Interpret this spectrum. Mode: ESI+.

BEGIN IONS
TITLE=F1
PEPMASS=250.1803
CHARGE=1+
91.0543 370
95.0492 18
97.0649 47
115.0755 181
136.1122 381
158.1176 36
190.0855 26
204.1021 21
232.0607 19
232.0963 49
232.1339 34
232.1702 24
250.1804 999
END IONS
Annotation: Fragment formulas: 136.1122 C9H14N+, 91.0543 C7H7+. Likely formula C15H23NO2 ([M+H]+, ion C15H24NO2+). Confidence 0.84. It comes off at 3.4 min.
Structure candidates for C15H23NO2 [M+H]+, most likely first: 6-(1-phenylpropan-2-ylamino)hexanoic acid, CC(Cc1ccccc1)NCCCCCC(=O)O, p=0.10; 6-(3-phenylpropylamino)hexanoic acid, O=C(O)CCCCCNCCCc1ccccc1, p=0.03; something else, p=0.87

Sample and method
Source given for the study: environmental samples
MS platform: Q Exactive
Material: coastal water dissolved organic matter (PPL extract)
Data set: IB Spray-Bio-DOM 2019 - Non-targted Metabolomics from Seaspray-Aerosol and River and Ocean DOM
